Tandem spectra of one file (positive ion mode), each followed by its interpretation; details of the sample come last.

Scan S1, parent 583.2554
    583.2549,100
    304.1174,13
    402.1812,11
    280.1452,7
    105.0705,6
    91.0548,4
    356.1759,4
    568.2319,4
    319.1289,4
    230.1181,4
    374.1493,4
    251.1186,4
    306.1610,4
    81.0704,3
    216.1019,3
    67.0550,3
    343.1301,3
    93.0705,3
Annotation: C33H35N4O6+; most likely C33H34N4O6 as [M+H]+. No structure assigned. Likely class: Tetrapyrroles and derivatives. (p = 0.93). Collision energy 27.5.
Possible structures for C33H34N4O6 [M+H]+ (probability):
  C=CC1=C(C)C(=O)NC1=CC1=NC2=Cc3c(C)c(CCC(=O)O)c(C=C4NC(=O)C(C)=C4CCC(=O)O)n3CCC2=C1C: 21%
  C=CC1=C(C)C(=Cc2[nH]c(C=C3NC(=O)C(CCC(=O)O)=C3C)c(C)c2C=C)N=C1C=C1NC(=O)C(CCC(=O)O)=C1C: 7%
  C=CC1=C(C=c2[nH]c(=CC3=NC(=CC4=NC(=O)C(C)=C4CCC(=O)O)C(CCC(=O)O)=C3C)c(C=C)c2C)NC(=O)C1C: 3%
  other: 69%

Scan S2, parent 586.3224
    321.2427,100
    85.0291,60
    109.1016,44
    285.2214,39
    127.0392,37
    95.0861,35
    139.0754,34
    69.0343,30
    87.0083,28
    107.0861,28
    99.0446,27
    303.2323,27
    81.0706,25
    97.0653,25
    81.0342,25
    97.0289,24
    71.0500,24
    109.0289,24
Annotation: C29H48NO11+; most likely C29H44O11 as [M+NH4]+. No structure assigned. (p = 0.94). Collision energy 27.5.

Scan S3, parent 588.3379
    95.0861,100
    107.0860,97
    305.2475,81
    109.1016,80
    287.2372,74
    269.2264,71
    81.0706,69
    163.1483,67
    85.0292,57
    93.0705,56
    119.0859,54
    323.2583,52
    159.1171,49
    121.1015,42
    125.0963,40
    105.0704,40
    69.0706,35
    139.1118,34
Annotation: C29H50NO11+; most likely C29H46O11 as [M+NH4]+. No structure assigned. Likely class: Prenol lipids. (p = 0.98). Collision energy 27.5.
Possible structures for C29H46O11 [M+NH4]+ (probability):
  C=C1C(OC2OC(CO)C(O)C(O)C2O)CC2C(C)(C)C(O)CCC2(C)C1CCC(C)=CCOC(=O)CC(=O)O: 17%
  other: 83%

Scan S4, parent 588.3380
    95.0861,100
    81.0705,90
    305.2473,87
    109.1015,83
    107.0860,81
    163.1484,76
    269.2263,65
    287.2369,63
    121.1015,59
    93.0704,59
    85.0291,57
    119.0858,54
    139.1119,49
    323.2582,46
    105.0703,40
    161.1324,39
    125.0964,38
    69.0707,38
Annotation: Fragment formulas: 95.0861 C7H11+, 81.0705 C6H9+. C29H50NO11+; most likely C29H46O11 as [M+NH4]+. No structure assigned. Likely class: Prenol lipids. (p = 0.99). Collision energy 27.5.
Possible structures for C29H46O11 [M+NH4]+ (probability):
  C=C1C(OC2OC(CO)C(O)C(O)C2O)CC2C(C)(C)C(O)CCC2(C)C1CCC(C)=CCOC(=O)CC(=O)O: 17%
  other: 83%

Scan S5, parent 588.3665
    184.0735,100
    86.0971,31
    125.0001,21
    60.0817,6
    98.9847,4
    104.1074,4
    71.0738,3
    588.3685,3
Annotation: Assigned ions: 184.0735 C5H15NO4P+, 125.0001 C2H6O4P+, 86.0971 C5H12N+, 60.0817 C3H10N+. Lipid PC 22:3 (C30H54NO8P, [M+H]+); chains and positions are not fixed. (p = 0.93). Collision energy 27.5.

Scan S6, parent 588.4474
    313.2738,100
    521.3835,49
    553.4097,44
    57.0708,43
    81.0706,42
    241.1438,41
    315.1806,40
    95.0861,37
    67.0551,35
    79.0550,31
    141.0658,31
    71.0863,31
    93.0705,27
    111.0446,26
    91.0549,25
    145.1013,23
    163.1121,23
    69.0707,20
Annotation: C32H62NO8+; most likely C32H58O8 as [M+NH4]+. No structure assigned. (p = 1.00). Collision energy 27.5.

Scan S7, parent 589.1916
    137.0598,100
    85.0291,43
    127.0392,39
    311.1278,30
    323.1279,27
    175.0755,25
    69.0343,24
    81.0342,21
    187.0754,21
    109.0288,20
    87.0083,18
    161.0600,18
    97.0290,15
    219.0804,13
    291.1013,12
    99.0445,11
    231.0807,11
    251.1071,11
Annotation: Fragment formulas: 323.1279 C20H19O4+, 311.1278 C19H19O4+, 175.0755 C11H11O2+, 137.0598 C8H9O2+, 127.0392 C6H7O3+, 85.0291 C4H5O2+. The ion is C29H33O13+. (p = 0.99). Collision energy 27.5.

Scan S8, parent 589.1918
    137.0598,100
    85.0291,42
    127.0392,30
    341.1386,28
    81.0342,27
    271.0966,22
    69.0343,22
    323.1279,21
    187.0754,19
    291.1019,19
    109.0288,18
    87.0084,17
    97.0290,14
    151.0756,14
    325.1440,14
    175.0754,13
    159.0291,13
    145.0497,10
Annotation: Main product ions: 137.0598 C8H9O2+, 127.0392 C6H7O3+, 85.0291 C4H5O2+. The ion is C29H33O13+. (p = 0.99). Collision energy 27.5.

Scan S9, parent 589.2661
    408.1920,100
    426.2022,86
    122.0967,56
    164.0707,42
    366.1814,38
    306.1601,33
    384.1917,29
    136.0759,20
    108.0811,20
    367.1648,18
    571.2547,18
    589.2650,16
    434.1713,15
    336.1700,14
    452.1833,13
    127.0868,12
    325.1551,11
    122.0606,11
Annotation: The ion is C32H37N4O7+. (p = 0.98). Collision energy 27.5.

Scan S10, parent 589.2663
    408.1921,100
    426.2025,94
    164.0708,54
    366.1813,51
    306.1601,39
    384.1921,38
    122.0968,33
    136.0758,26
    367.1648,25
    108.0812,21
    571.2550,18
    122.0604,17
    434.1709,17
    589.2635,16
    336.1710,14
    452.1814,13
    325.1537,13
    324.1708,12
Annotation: The ion is C32H37N4O7+. (p = 0.98). Collision energy 27.5.

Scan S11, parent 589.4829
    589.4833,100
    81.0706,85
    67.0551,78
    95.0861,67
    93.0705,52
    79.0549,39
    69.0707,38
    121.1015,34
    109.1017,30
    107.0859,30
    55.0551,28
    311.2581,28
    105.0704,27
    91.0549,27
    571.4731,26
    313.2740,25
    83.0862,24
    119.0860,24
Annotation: Peaks explained: 81.0706 C6H9+, 67.0551 C5H7+. Ion formula probably C37H65O5+. Collision energy 27.5.

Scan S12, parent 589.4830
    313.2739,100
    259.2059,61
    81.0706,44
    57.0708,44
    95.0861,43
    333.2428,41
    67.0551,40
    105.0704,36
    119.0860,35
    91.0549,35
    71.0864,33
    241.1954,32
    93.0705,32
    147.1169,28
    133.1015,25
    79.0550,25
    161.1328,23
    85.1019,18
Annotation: C37H65O5+; most likely C37H64O5 as [M+H]+. No structure assigned. Likely class: Glycerolipids. (p = 0.92). Collision energy 27.5.

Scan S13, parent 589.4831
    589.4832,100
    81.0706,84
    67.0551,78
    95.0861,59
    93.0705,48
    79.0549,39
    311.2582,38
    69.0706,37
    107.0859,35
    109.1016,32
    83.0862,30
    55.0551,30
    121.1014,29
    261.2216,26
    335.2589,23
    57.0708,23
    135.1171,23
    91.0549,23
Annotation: Ion formula probably C37H65O5+. Collision energy 27.5.

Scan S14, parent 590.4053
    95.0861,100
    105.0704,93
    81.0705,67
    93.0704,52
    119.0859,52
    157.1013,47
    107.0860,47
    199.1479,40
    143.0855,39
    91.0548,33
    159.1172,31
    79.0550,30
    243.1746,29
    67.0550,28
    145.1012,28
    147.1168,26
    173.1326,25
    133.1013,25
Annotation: The ion is C34H56NO7+. Likely class: Prenol lipids. (p = 0.97). Collision energy 27.5.
Possible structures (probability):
  C=C(CCC(C)C1CCC2(C)C3=C(CC(O)C12C)C1(C)CCC(OC(=O)CC(=O)O)C(C)(C)C1CC3)C(C)C(=O)O as [M+NH4]+: 6%
  CCC=C(C)C(O)CCC(C)C=CC1CCC(C)C(=O)CC(=O)NC(C)CCC(=O)C(C)C(O)C(C)C=C(C)C(=O)O1 as [M+H]+: 4%
  other: 90%

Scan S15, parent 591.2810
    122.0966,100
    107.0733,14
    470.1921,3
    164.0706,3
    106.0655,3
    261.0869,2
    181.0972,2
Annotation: The ion is C32H39N4O7+. (p = 0.95). Collision energy 27.5.

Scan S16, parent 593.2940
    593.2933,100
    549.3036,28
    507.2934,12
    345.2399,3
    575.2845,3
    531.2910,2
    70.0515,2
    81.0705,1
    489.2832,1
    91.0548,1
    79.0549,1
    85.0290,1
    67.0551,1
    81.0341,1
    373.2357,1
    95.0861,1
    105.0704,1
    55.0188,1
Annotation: C29H46NaO11+; most likely C29H46O11 as [M+Na]+. No structure assigned. Likely class: Prenol lipids. (p = 0.91). Collision energy 27.5.
Possible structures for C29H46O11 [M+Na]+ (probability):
  C=C1C(OC2OC(CO)C(O)C(O)C2O)CC2C(C)(C)C(O)CCC2(C)C1CCC(C)=CCOC(=O)CC(=O)O: 6%
  C=C1C(OC2OC(COC(=O)CC(=O)O)C(O)C(O)C2O)CC2C(C)(C)C(O)CCC2(C)C1CCC(C)=CCO: 5%
  other: 89%

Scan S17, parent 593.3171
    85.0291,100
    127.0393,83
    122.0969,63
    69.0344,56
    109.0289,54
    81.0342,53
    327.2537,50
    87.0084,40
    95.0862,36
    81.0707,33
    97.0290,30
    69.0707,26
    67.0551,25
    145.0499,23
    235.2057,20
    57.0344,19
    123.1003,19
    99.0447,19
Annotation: Main product ions: 127.0393 C6H7O3+, 85.0291 C4H5O2+, 69.0344 C4H5O+. The ion is C28H49O13+. (p = 0.99). Collision energy 27.5.

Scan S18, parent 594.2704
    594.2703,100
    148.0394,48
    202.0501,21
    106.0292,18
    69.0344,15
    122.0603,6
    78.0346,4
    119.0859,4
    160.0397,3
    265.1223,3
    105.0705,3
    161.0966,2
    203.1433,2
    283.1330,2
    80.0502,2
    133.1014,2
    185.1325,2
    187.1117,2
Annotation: C33H39NO9, seen as [M+H]+. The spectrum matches Afidopyropen, CC1(COC(=O)C2CC2)C(OC(=O)C2CC2)CCC2(C)C1CC(O)C1(C)Oc3cc(-c4cccnc4)oc(=O)c3C(O)C21 (MSI level 2). Collision energy 27.5.

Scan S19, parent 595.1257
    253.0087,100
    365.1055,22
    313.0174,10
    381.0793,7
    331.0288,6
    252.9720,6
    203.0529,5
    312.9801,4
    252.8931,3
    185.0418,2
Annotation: Unknown. Collision energy 27.5.

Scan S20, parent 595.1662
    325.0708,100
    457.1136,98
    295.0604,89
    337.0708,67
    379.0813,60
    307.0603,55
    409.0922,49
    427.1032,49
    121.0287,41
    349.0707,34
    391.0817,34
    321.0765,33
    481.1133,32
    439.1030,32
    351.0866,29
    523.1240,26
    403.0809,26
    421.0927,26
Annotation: [M+H]+ of Vicenin 2 (C27H30O15); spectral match. O=c1cc(-c2ccc(O)cc2)oc2c(C3OC(CO)C(O)C(O)C3O)c(O)c(C3OC(CO)C(O)C(O)C3O)c(O)c12 Could also be 5,7-dihydroxy-3-(4-hydroxyphenyl)-6,8-bis[3,4,5-trihydroxy-6-(hydroxymethyl)oxan-2-yl]chromen-4-one (O=c1c(-c2ccc(O)cc2)coc2c(C3OC(CO)C(O)C(O)C3O)c(O)c(C3OC(CO)C(O)C(O)C3O)c(O)c12). (Phenylpropanoids and polyketides / Flavonoids). Collision energy 27.5.

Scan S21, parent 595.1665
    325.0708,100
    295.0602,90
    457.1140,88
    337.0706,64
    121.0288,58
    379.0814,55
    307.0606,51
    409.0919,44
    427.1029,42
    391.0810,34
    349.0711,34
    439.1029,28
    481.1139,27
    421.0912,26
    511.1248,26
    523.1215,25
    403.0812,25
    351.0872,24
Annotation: Neutral formula C27H30O15 ([M+H]+); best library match Vicenin 2, SMILES C1(O)C(CO)OC(c2c(O)c(C3OC(CO)C(O)C(O)C3O)c(O)c3c(=O)cc(-c4ccc(O)cc4)oc23)C(O)C1O. (Flavonoids). Collision energy 27.5.

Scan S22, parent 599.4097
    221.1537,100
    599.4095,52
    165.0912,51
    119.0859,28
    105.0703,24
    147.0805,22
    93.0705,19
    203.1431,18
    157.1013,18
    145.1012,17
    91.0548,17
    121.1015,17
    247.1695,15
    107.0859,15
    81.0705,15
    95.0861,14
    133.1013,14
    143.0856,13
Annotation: The ion is C40H55O4+. Likely class: Prenol lipids. (p = 0.96). Collision energy 27.5.

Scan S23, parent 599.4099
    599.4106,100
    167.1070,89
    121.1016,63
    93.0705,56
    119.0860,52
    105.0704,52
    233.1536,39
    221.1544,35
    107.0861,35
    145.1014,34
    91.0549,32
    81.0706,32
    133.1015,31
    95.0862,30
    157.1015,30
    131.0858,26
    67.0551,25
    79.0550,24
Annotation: Fragments: 167.1070 C10H15O2+, 121.1016 C9H13+. The ion is C40H55O4+. Likely class: Prenol lipids. (p = 0.94). Collision energy 27.5.

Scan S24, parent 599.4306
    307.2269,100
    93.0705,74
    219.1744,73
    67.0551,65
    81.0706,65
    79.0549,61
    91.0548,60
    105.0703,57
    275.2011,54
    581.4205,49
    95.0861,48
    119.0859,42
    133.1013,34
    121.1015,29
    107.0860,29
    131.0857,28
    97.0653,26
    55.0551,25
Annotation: Ion formula probably C37H59O6+. (p = 0.56). Collision energy 27.5.

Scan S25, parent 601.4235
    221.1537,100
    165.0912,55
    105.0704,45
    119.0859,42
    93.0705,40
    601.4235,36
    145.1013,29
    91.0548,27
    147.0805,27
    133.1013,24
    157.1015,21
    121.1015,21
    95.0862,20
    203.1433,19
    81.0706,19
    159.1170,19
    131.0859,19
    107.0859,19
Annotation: The ion is C40H57O4+. Likely class: Prenol lipids. (p = 0.98). Collision energy 27.5.

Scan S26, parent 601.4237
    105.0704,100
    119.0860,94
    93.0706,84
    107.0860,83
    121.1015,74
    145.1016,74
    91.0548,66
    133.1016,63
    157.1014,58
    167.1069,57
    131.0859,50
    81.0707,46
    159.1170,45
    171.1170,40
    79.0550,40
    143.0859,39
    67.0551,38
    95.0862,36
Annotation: The ion is C40H57O4+. Likely class: Prenol lipids. (p = 0.99). Collision energy 27.5.

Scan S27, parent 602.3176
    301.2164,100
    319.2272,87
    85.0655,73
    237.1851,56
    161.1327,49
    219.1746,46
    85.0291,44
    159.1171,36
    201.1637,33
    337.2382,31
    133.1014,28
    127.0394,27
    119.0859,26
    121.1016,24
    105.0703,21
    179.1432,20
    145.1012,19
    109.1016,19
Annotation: Fragments: 319.2272 C20H31O3+, 301.2164 C20H29O2+. C29H48NO12+; most likely C29H44O12 as [M+NH4]+. No structure assigned. (p = 0.98). Collision energy 27.5.

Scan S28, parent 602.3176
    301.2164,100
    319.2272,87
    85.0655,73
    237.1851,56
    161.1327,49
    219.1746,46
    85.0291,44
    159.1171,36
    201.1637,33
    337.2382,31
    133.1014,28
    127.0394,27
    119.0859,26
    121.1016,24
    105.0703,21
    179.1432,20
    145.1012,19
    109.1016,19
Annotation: Fragment formulas: 319.2272 C20H31O3+, 301.2164 C20H29O2+, 237.1851 C15H25O2+, 85.0655 C5H9O+. C29H48NO12+; most likely C29H44O12 as [M+NH4]+. No structure assigned. (p = 0.98). Collision energy 27.5.

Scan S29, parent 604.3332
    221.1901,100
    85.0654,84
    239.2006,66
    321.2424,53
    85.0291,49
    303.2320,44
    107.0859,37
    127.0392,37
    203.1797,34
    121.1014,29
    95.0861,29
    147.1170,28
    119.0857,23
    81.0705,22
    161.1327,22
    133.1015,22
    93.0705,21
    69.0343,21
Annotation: Fragments: 321.2424 C20H33O3+, 239.2006 C15H27O2+, 221.1901 C15H25O+, 85.0654 C5H9O+. C29H50NO12+; most likely C29H46O12 as [M+NH4]+. No structure assigned. (p = 0.94). Collision energy 27.5.

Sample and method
Species named by the depositors: Adiantum capillus-veneris
Mass spectrometer: Q Exactive
Study: Reference metabolome of Adiantum capillus-veneris, several tissues, redundant spectra removed
